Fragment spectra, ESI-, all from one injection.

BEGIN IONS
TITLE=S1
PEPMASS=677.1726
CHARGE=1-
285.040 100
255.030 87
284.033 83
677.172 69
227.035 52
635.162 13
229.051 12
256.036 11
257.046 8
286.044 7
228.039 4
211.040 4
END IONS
C31H33O17-; most likely C31H34O17 as [M-H]-. No structure assigned. Collision energy 27.5.
Annotated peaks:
- 211.040 C13H7O3-
- 227.035 C13H7O4-
- 229.051 C13H9O4-
- 257.046 C14H9O5-
- 284.033 C15H8O6-•
- 285.040 C15H9O6-
- 635.162 C29H31O16-
- 677.172 precursor

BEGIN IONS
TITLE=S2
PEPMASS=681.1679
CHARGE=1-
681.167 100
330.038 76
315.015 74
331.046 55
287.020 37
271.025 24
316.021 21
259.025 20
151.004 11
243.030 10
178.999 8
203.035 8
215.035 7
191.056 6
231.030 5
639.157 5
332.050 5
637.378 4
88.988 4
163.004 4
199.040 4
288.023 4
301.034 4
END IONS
C30H33O18-; most likely C30H34O18 as [M-H]-. No structure assigned. Class: Flavonoids. Collision energy 27.5.
Annotated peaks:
- 88.988 C2HO4-
- 191.056 C7H11O6-
- 199.040 C12H7O3-
- 203.035 C11H7O4-
- 215.035 C12H7O4-
- 231.030 C12H7O5-
- 243.030 C13H7O5-
- 259.025 C13H7O6-
- 330.038 C16H10O8-•
- 331.046 C16H11O8-
- 639.157 C28H31O17-
- 681.167 precursor

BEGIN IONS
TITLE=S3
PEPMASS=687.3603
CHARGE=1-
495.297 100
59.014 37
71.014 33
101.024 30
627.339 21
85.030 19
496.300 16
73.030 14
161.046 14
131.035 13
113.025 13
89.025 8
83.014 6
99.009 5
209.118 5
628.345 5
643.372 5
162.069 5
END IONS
Ion formula C34H55O14-; adduct and structure open. Collision energy 27.5.
Annotated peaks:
- 59.014 C2H3O2-
- 71.014 C3H3O2-
- 73.030 C3H5O2-
- 83.014 C4H3O2-
- 85.030 C4H5O2-
- 89.025 C3H5O3-
- 99.009 C4H3O3-
- 101.024 C4H5O3-
- 113.025 C5H5O3-
- 131.035 C5H7O4-
- 161.046 C6H9O5-
- 209.118 C12H17O3-
- 495.297 C27H43O8-
- 627.339 C32H51O12-
- 643.372 C33H55O12-

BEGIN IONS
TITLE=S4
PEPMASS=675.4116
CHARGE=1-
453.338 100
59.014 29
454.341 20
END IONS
Ion formula C38H59O10-; adduct and structure open. Class: Prenol lipids. Collision energy 27.5.
Annotated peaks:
- 59.014 C2H3O2-
- 453.338 C30H45O3-

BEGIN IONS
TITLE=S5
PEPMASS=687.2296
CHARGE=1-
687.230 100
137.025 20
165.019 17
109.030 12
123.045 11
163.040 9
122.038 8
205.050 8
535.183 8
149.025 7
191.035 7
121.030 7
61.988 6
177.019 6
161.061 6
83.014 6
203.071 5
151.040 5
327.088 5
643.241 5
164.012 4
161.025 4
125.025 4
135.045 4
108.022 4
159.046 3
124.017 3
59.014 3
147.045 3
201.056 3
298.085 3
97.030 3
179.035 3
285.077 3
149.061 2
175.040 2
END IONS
Best ion formula, uncertain: C34H39O15-. Collision energy 27.5.
Annotated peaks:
- 59.014 C2H3O2-
- 83.014 C4H3O2-
- 97.030 C5H5O2-
- 108.022 C6H4O2-•
- 109.030 C6H5O2-
- 121.030 C7H5O2-
- 122.038 C7H6O2-•
- 123.045 C7H7O2-
- 124.017 C6H4O3-•
- 125.025 C6H5O3-
- 135.045 C8H7O2-
- 137.025 C7H5O3-
- 147.045 C9H7O2-
- 149.025 C8H5O3-
- 149.061 C9H9O2-
- 151.040 C8H7O3-
- 159.046 C10H7O2-
- 161.025 C9H5O3-
- 161.061 C10H9O2-
- 163.040 C9H7O3-
- 165.019 C8H5O4-
- 175.040 C10H7O3-
- 177.019 C9H5O4-
- 179.035 C9H7O4-
- 191.035 C10H7O4-
- 201.056 C12H9O3-
- 203.071 C12H11O3-
- 205.050 C11H9O4-
- 285.077 C16H13O5-
- 298.085 C17H14O5-•
- 327.088 C18H15O6-
- 535.183 C26H31O12-
- 643.241 C33H39O13-
- 687.230 precursor

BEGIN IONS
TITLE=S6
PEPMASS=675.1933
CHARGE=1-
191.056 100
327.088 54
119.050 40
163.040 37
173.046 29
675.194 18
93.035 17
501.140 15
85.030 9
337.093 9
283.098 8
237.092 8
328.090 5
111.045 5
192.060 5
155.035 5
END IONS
C32H35O16-; most likely C32H36O16 as [M-H]-. No structure assigned. Collision energy 27.5.
Annotated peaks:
- 85.030 C4H5O2-
- 93.035 C6H5O-
- 111.045 C6H7O2-
- 119.050 C8H7O-
- 155.035 C7H7O4-
- 163.040 C9H7O3-
- 173.046 C7H9O5-
- 191.056 C7H11O6-
- 237.092 C16H13O2-
- 283.098 C17H15O4-
- 327.088 C18H15O6-
- 337.093 C16H17O8-
- 501.140 C25H25O11-
- 675.194 precursor
Candidates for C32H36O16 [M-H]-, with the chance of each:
- O=C(OC1CC(O)(C(=O)O)CC(O)C1O)C1C(c2ccc(O)cc2)C(C(=O)OC2CC(O)(C(=O)O)CC(O)C2O)C1c1ccc(O)cc1 (in silico) 20%
- not listed 80%

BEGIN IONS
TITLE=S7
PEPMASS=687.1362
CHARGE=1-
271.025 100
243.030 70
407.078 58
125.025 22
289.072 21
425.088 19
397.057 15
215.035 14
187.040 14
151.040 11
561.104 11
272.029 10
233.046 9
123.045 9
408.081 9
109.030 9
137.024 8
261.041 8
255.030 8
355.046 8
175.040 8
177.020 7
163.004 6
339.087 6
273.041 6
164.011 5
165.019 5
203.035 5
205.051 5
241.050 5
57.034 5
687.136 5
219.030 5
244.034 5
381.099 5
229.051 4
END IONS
C35H27O15-; most likely C35H28O15 as [M-H]-. No structure assigned. Collision energy 27.5.
Annotated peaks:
- 57.034 C3H5O-
- 109.030 C6H5O2-
- 123.045 C7H7O2-
- 125.025 C6H5O3-
- 137.024 C7H5O3-
- 151.040 C8H7O3-
- 165.019 C8H5O4-
- 175.040 C10H7O3-
- 177.020 C9H5O4-
- 187.040 C11H7O3-
- 203.035 C11H7O4-
- 205.051 C11H9O4-
- 215.035 C12H7O4-
- 219.030 C11H7O5-
- 229.051 C13H9O4-
- 233.046 C12H9O5-
- 241.050 C14H9O4-
- 243.030 C13H7O5-
- 261.041 C13H9O6-
- 273.041 C14H9O6-
- 289.072 C15H13O6-
- 339.087 C19H15O6-
- 355.046 C18H11O8-
- 381.099 C21H17O7-
- 397.057 C20H13O9-
- 407.078 C22H15O8-
- 425.088 C22H17O9-
- 561.104 C29H21O12-
- 687.136 precursor

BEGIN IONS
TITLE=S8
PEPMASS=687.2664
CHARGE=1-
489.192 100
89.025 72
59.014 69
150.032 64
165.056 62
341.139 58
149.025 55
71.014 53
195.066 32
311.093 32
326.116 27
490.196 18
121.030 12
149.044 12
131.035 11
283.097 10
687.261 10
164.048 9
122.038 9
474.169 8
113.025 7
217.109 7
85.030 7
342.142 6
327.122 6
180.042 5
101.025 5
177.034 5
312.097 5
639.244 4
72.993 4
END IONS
C35H43O14-; most likely C35H44O14 as [M-H]-. No structure assigned. Collision energy 27.5.
Annotated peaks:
- 59.014 C2H3O2-
- 71.014 C3H3O2-
- 72.993 C2HO3-
- 85.030 C4H5O2-
- 89.025 C3H5O3-
- 101.025 C4H5O3-
- 113.025 C5H5O3-
- 121.030 C7H5O2-
- 131.035 C5H7O4-
- 149.025 C8H5O3-
- 150.032 C8H6O3-•
- 165.056 C9H9O3-
- 195.066 C10H11O4-
- 217.109 C10H17O5-
- 283.097 C17H15O4-
- 311.093 C18H15O5-
- 326.116 C19H18O5-•
- 341.139 C20H21O5-
- 489.192 C29H29O7-
- 639.244 C34H39O12-
- 687.261 precursor

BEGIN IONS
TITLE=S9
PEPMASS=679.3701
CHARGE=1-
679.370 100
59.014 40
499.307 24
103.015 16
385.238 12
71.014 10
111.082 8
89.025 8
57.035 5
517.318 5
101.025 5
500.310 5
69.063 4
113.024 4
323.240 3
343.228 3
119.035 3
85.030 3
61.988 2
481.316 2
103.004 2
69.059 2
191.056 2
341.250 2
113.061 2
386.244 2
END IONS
Ion formula C36H55O12-; adduct and structure open. Collision energy 27.5.
Annotated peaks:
- 57.035 C3H5O-
- 59.014 C2H3O2-
- 71.014 C3H3O2-
- 85.030 C4H5O2-
- 89.025 C3H5O3-
- 101.025 C4H5O3-
- 103.004 C3H3O4-
- 111.082 C7H11O-
- 113.024 C5H5O3-
- 113.061 C6H9O2-
- 119.035 C4H7O4-
- 191.056 C7H11O6-
- 341.250 C23H33O2-
- 343.228 C22H31O3-
- 385.238 C24H33O4-
- 499.307 C30H43O6-
- 517.318 C30H45O7-
- 679.370 precursor

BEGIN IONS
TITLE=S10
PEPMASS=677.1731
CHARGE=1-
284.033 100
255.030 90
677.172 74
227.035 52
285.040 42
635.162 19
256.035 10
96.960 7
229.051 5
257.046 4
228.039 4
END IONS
C31H33O17-; most likely C31H34O17 as [M-H]-. No structure assigned. Class: Flavonoids. Collision energy 27.5.
Annotated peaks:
- 227.035 C13H7O4-
- 229.051 C13H9O4-
- 257.046 C14H9O5-
- 284.033 C15H8O6-•
- 285.040 C15H9O6-
- 635.162 C29H31O16-
- 677.172 precursor

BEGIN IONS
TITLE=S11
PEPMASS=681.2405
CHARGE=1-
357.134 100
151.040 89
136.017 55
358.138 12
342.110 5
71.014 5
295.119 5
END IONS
C32H41O16-; most likely C32H42O16 as [M-H]-. No structure assigned. Class: Lignan glycosides. Collision energy 27.5.
Annotated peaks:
- 71.014 C3H3O2-
- 136.017 C7H4O3-•
- 151.040 C8H7O3-
- 295.119 C15H19O6-
- 357.134 C20H21O6-
Candidates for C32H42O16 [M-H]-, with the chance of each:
- Pinoresinol diglucoside, COc1cc(C2OCC3C(c4ccc(OC5OC(CO)C(O)C(O)C5O)c(OC)c4)OCC23)ccc1OC1OC(CO)C(O)C(O)C1O 20%
- COc1cc(C2OCC3C(c4ccc(OC5OC(CO)C(O)C(O)C5OC5OC(CO)C(O)C(O)C5O)c(OC)c4)OCC23)ccc1O 11%
- not listed 69%

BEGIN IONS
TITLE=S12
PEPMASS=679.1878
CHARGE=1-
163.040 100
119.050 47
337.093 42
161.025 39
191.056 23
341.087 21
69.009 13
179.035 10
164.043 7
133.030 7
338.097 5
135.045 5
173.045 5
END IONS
Ion formula C31H35O17-; adduct and structure open. Collision energy 27.5.
Annotated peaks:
- 119.050 C8H7O-
- 133.030 C8H5O2-
- 135.045 C8H7O2-
- 161.025 C9H5O3-
- 163.040 C9H7O3-
- 173.045 C7H9O5-
- 179.035 C9H7O4-
- 191.056 C7H11O6-
- 337.093 C16H17O8-

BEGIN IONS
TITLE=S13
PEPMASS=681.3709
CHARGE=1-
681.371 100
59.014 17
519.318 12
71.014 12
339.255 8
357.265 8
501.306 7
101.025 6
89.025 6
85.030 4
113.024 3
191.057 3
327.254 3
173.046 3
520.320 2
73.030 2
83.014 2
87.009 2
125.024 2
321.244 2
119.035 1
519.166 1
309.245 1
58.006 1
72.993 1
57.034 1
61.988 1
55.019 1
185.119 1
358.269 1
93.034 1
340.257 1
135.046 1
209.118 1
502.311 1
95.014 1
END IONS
Ion formula C32H57O15-; adduct and structure open. Collision energy 27.5.
Annotated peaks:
- 55.019 C3H3O-
- 57.034 C3H5O-
- 59.014 C2H3O2-
- 71.014 C3H3O2-
- 72.993 C2HO3-
- 73.030 C3H5O2-
- 83.014 C4H3O2-
- 85.030 C4H5O2-
- 87.009 C3H3O3-
- 89.025 C3H5O3-
- 93.034 C6H5O-
- 95.014 C5H3O2-
- 101.025 C4H5O3-
- 113.024 C5H5O3-
- 119.035 C4H7O4-
- 125.024 C6H5O3-
- 135.046 C8H7O2-
- 173.046 C7H9O5-
- 185.119 C10H17O3-
- 191.057 C7H11O6-
- 209.118 C12H17O3-
- 309.245 C19H33O3-
- 321.244 C20H33O3-
- 327.254 C19H35O4-
- 339.255 C20H35O4-
- 357.265 C20H37O5-
- 519.318 C26H47O10-
- 681.371 precursor

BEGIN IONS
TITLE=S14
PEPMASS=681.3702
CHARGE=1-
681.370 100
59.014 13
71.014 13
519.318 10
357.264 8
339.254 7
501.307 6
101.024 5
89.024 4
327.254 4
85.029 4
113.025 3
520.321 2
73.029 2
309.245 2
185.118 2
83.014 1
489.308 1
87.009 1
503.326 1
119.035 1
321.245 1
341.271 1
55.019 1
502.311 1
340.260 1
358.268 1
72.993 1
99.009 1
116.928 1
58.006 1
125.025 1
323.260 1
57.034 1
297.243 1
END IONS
Ion formula C32H57O15-; adduct and structure open. Collision energy 27.5.
Annotated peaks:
- 55.019 C3H3O-
- 57.034 C3H5O-
- 59.014 C2H3O2-
- 71.014 C3H3O2-
- 72.993 C2HO3-
- 73.029 C3H5O2-
- 83.014 C4H3O2-
- 85.029 C4H5O2-
- 87.009 C3H3O3-
- 89.024 C3H5O3-
- 99.009 C4H3O3-
- 101.024 C4H5O3-
- 113.025 C5H5O3-
- 119.035 C4H7O4-
- 125.025 C6H5O3-
- 185.118 C10H17O3-
- 297.243 C18H33O3-
- 309.245 C19H33O3-
- 321.245 C20H33O3-
- 323.260 C20H35O3-
- 327.254 C19H35O4-
- 339.254 C20H35O4-
- 341.271 C20H37O4-
- 357.264 C20H37O5-
- 489.308 C25H45O9-
- 501.307 C26H45O9-
- 519.318 C26H47O10-
- 681.370 precursor

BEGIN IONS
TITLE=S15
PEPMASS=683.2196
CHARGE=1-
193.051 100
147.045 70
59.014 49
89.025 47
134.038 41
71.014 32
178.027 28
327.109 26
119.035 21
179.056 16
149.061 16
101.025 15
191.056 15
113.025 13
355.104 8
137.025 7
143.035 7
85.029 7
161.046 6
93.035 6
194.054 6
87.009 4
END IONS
Ion formula C31H39O17-; adduct and structure open. Collision energy 27.5.
Annotated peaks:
- 59.014 C2H3O2-
- 71.014 C3H3O2-
- 85.029 C4H5O2-
- 87.009 C3H3O3-
- 89.025 C3H5O3-
- 93.035 C6H5O-
- 101.025 C4H5O3-
- 113.025 C5H5O3-
- 119.035 C4H7O4-
- 134.038 C8H6O2-•
- 137.025 C7H5O3-
- 143.035 C6H7O4-
- 147.045 C9H7O2-
- 149.061 C9H9O2-
- 161.046 C6H9O5-
- 178.027 C9H6O4-•
- 179.056 C6H11O6-
- 191.056 C7H11O6-
- 193.051 C10H9O4-
- 327.109 C15H19O8-
- 355.104 C16H19O9-

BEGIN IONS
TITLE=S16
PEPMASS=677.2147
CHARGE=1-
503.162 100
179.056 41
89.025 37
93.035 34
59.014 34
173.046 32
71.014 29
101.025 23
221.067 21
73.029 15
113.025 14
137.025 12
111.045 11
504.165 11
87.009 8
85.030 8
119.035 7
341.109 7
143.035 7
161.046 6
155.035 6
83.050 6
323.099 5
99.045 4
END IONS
Ion formula C25H41O21-; adduct and structure open. Collision energy 27.5.
Annotated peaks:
- 59.014 C2H3O2-
- 71.014 C3H3O2-
- 73.029 C3H5O2-
- 83.050 C5H7O-
- 85.030 C4H5O2-
- 87.009 C3H3O3-
- 89.025 C3H5O3-
- 93.035 C6H5O-
- 99.045 C5H7O2-
- 101.025 C4H5O3-
- 111.045 C6H7O2-
- 113.025 C5H5O3-
- 119.035 C4H7O4-
- 137.025 C7H5O3-
- 143.035 C6H7O4-
- 155.035 C7H7O4-
- 161.046 C6H9O5-
- 173.046 C7H9O5-
- 179.056 C6H11O6-
- 221.067 C8H13O7-
- 323.099 C12H19O10-
- 341.109 C12H21O11-
- 503.162 C18H31O16-

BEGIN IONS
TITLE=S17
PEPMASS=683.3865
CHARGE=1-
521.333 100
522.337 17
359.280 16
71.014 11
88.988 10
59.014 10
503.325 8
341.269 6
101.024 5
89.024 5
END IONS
C32H59O15-; most likely C32H60O15 as [M-H]-. No structure assigned. Collision energy 27.5.
Annotated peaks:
- 59.014 C2H3O2-
- 71.014 C3H3O2-
- 88.988 C2HO4-
- 89.024 C3H5O3-
- 101.024 C4H5O3-
- 359.280 C20H39O5-
- 503.325 C26H47O9-
- 521.333 C26H49O10-

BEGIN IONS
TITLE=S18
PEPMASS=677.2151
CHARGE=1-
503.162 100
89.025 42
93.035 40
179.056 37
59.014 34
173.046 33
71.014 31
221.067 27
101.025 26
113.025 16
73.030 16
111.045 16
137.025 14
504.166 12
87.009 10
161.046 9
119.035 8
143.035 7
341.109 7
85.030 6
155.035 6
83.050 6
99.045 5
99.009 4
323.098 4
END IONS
Ion formula C25H41O21-; adduct and structure open. Collision energy 27.5.
Annotated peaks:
- 59.014 C2H3O2-
- 71.014 C3H3O2-
- 73.030 C3H5O2-
- 83.050 C5H7O-
- 85.030 C4H5O2-
- 87.009 C3H3O3-
- 89.025 C3H5O3-
- 93.035 C6H5O-
- 99.009 C4H3O3-
- 99.045 C5H7O2-
- 101.025 C4H5O3-
- 111.045 C6H7O2-
- 113.025 C5H5O3-
- 119.035 C4H7O4-
- 137.025 C7H5O3-
- 143.035 C6H7O4-
- 155.035 C7H7O4-
- 161.046 C6H9O5-
- 173.046 C7H9O5-
- 179.056 C6H11O6-
- 221.067 C8H13O7-
- 341.109 C12H21O11-
- 503.162 C18H31O16-

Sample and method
Study organism: Schisandra chinensis
Mass spectrometer: Q Exactive
Dataset: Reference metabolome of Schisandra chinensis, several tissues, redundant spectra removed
